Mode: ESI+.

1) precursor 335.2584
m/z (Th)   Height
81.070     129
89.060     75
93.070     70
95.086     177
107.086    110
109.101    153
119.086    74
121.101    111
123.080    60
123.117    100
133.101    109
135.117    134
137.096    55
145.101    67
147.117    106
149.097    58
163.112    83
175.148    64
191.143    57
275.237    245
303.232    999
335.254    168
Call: Likely formula C21H34O3 ([M+H]+, ion C21H35O3+). Estimated probability 0.89. tR 664 s.

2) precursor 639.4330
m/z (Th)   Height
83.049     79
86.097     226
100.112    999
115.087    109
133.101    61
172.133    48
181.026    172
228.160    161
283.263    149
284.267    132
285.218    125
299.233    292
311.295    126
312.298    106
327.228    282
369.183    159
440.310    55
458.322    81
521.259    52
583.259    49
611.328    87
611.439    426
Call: Peaks explained: 611.439 C32H59N4O7+, 299.233 C16H31N2O3+, 100.112 C6H14N+. Likely formula C33H58N4O8 ([M+H]+, ion C33H59N4O8+). Likely class: Peptidomimetics. Estimated probability 0.95. tR 660 s.
Ranked candidates for C33H58N4O8 [M+H]+: Sporidesmolide-I, CC(C)CC1N=C(O)C(C(C)C)N=C(O)C(C(C)C)OC(=O)C(CC(C)C)N(C)C(=O)C(C(C)C)N=C(O)C(C(C)C)OC1=O (0.30) | CC(C)CC1NC(=O)C(C(C)C)NC(=O)CC(C)COC(=O)C(CC(C)C)N(C)C(=O)C(C(C)C)NC(=O)C(C(C)C)OC1=O (0.15) | something else (0.55)

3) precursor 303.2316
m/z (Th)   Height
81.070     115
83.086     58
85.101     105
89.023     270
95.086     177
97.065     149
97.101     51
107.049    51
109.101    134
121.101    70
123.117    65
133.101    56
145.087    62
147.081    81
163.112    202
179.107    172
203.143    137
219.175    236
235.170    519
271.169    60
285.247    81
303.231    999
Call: Composition C20H31O2+; not identified further. Estimated probability 1.00. tR 647 s.

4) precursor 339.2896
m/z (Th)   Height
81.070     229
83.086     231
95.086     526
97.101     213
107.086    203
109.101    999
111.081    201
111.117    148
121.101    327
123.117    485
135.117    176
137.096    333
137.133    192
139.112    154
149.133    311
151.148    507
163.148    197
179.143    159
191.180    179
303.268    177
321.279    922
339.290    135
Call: Level 3: related to FA 18:2, with +C3H6O (+58.0419 Da). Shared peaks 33, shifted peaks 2. Ion C21H39O3+, neutral C21H38O3. The link is tentative. tR 647 s.

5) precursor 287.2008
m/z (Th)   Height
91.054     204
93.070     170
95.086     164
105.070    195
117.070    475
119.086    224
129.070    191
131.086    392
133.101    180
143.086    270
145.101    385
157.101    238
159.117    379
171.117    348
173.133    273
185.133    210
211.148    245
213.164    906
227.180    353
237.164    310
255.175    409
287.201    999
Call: Peaks explained: 255.175 C18H23O+, 213.164 C16H21+, 159.117 C12H15+, 145.101 C11H13+, 131.086 C10H11+, 117.070 C9H9+. Composition C19H27O2+; not identified further. Estimated probability 1.00. tR 639 s.

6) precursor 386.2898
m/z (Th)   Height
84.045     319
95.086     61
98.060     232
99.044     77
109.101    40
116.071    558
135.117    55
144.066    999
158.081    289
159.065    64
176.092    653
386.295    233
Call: Level 3: related to the [M+H]+ ion of aminoadipic-acid-C14:0, CCCCCCCCCCCCCC(=O)NC(CCCC(=O)O)C(=O)O, with +CH2 (+14.0157 Da). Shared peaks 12, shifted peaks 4. That gives C21H39NO5 ([M+H]+). Reads as one more CH2 (methylated form or homolog). tR 657 s.

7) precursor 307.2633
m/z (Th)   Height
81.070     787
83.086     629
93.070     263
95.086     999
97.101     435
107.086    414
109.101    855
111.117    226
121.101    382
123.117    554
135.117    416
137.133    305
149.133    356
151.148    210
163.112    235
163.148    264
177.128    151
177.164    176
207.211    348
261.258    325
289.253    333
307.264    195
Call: Likely formula C20H34O2 ([M+H]+, ion C20H35O2+). Estimated probability 0.79. tR 658 s.

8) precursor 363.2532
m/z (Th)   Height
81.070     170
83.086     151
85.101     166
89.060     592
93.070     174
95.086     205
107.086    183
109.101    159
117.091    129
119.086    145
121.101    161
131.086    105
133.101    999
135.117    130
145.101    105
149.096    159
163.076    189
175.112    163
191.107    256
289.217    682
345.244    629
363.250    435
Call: Composition C22H35O4+; not identified further. Estimated probability 1.00. tR 649 s.

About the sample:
Source given for the study: environmental samples
Mass spectrometer: Q Exactive
Preparation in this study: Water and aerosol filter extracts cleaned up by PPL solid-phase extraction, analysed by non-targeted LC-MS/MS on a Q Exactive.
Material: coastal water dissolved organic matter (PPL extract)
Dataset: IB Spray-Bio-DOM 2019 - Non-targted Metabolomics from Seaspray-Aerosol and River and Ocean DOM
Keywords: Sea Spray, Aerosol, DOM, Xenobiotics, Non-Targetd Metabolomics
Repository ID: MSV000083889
